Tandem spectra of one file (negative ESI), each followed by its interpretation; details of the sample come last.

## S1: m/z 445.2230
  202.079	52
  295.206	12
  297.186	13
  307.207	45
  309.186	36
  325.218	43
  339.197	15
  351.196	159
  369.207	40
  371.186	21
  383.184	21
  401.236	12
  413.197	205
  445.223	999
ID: The ion is C25H33O7-. Estimated probability 1.00.
Assigned peaks: 295.206: C21H27O- (loss of C4H6O6) | 297.186: C20H25O2- (loss of C5H8O5) | 307.207: C22H27O- (loss of C3H6O6) | 309.186: C21H25O2- (loss of C4H8O5) | 325.218: C22H29O2- (loss of C3H4O5) | 339.197: C22H27O3- (loss of C3H6O4) | 351.196: C23H27O3- (loss of C2H6O4) | 369.207: C23H29O4- (loss of C2H4O3) | 371.186: C22H27O5- (loss of C3H6O2) | 413.197: C24H29O6- (loss of CH4O) | 445.223: C25H33O7- precursor

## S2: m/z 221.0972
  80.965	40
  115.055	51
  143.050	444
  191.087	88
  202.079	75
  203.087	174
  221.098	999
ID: The ion is C16H13O-. Estimated probability 1.00.
Assigned peaks: 115.055: C9H7- (loss of C7H6O) | 143.050: C10H7O- (loss of C6H6) | 191.087: C15H11- (loss of CH2O) | 203.087: C16H11- (loss of H2O) | 221.098: C16H13O- precursor

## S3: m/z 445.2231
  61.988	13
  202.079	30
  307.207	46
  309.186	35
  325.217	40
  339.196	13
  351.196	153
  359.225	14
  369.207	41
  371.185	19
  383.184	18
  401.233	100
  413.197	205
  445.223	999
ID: C25H33O7-; most likely C25H34O7 as [M-H]-. No structure assigned. Estimated probability 0.97.
Chance of each structure for C25H34O7 [M-H]-: Atranone U, COC1(C)OC2C(C)=CCC3=C(C(C)C)C(O)C(=O)OC3(C)CCC(C)=C3OC(=O)C1C32: 16% | COC(=O)C1CC2=CC(=O)CCC2(C)C23OC2CC2(C)C(CCC2(O)CCC(=O)O)C13C: 9% | none of these: 75%
Assigned peaks: 307.207: C22H27O- (loss of C3H6O6) | 309.186: C21H25O2- (loss of C4H8O5) | 325.217: C22H29O2- (loss of C3H4O5) | 339.196: C22H27O3- (loss of C3H6O4) | 351.196: C23H27O3- (loss of C2H6O4) | 369.207: C23H29O4- (loss of C2H4O3) | 401.233: C24H33O5- (loss of CO2) | 413.197: C24H29O6- (loss of CH4O) | 445.223: C25H33O7- precursor

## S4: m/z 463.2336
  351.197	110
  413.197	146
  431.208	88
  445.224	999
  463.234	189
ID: The ion is C25H35O8-. Estimated probability 1.00.
Assigned peaks: 351.197: C23H27O3- (loss of C2H8O5) | 413.197: C24H29O6- (loss of CH6O2) | 431.208: C24H31O7- (loss of CH4O) | 445.224: C25H33O7- (loss of H2O) | 463.234: C25H35O8- precursor

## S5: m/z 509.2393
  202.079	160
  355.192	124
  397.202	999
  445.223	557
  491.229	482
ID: Tentative composition C26H37O10-. Estimated probability 0.83.
Assigned peaks: 355.192: C22H27O4- (loss of C4H10O6) | 397.202: C24H29O5- (loss of C2H8O5) | 445.223: C25H33O7- (loss of CH2O2 + H2O) | 491.229: C26H35O9- (loss of H2O)

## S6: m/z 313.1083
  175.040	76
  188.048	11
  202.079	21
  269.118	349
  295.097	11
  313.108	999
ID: C18H17O5-; most likely C18H18O5 as [M-H]-. No structure assigned. Estimated probability 0.96.
Chance of each structure for C18H18O5 [M-H]-: CC1CC=CCc2ccc(o2)Cc2cc(O)cc(O)c2C(=O)O1 (in silico): 8% | Agrimonolide, COc1ccc(CCC2Cc3cc(O)cc(O)c3C(=O)O2)cc1: 5% | none of these: 87%
Assigned peaks: 175.040: C10H7O3- (loss of C8H10O2) | 269.118: C17H17O3- (loss of CO2) | 313.108: C18H17O5- precursor

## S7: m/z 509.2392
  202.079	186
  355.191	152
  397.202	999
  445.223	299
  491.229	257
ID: Tentative composition C26H37O10-. Estimated probability 0.83.
Assigned peaks: 355.191: C22H27O4- (loss of C4H10O6) | 397.202: C24H29O5- (loss of C2H8O5) | 445.223: C25H33O7- (loss of CH2O2 + H2O) | 491.229: C26H35O9- (loss of H2O)

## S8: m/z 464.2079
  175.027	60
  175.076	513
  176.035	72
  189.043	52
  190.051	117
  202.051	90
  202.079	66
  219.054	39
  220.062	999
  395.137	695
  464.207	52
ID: C27H30NO6-; most likely C27H31NO6 as [M-H]-. No structure assigned. Estimated probability 0.80.
Assigned peaks: 175.076: C11H11O2- | 176.035: C9H6NO3- | 190.051: C10H8NO3- | 202.051: C11H8NO3- | 220.062: C11H10NO4- | 395.137: C22H21NO6-• | 464.207: C27H30NO6- precursor

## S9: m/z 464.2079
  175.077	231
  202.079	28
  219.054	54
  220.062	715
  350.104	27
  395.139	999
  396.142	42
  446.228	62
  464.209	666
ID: C27H30NO6-; most likely C27H31NO6 as [M-H]-. No structure assigned. Estimated probability 0.81.
Assigned peaks: 175.077: C11H11O2- | 220.062: C11H10NO4- | 395.139: C22H21NO6-• | 464.209: C27H30NO6- precursor

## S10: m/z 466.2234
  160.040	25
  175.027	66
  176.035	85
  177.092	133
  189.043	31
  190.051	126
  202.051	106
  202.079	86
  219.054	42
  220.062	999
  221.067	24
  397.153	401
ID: Tentative composition C27H32NO6-. Estimated probability 0.90.
Assigned peaks: 176.035: C9H6NO3- | 177.092: C11H13O2- | 190.051: C10H8NO3- | 202.051: C11H8NO3- | 220.062: C11H10NO4- | 397.153: C22H23NO6-•

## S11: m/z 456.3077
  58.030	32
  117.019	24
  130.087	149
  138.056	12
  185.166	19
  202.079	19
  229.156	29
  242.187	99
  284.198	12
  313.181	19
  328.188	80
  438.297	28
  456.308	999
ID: The ion is C23H42N3O6-. Estimated probability 0.99.
Assigned peaks: 58.030: C2H4NO- | 117.019: C4H5O4- | 130.087: C6H12NO2- | 138.056: C7H8NO2- | 185.166: C10H21N2O- | 229.156: C11H21N2O3- | 242.187: C12H24N3O2- | 284.198: C14H26N3O3- (loss of C9H16O3) | 313.181: C20H25O3- (loss of C3H17N3O3) | 328.188: C15H26N3O5- (loss of C8H16O) | 438.297: C23H40N3O5- (loss of H2O) | 456.308: C23H42N3O6- precursor

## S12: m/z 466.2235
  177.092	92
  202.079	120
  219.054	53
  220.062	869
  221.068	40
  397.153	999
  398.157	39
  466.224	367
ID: Tentative composition C27H32NO6-. Estimated probability 0.90.
Assigned peaks: 177.092: C11H13O2- | 220.062: C11H10NO4- | 397.153: C22H23NO6-• | 466.224: C27H32NO6- precursor
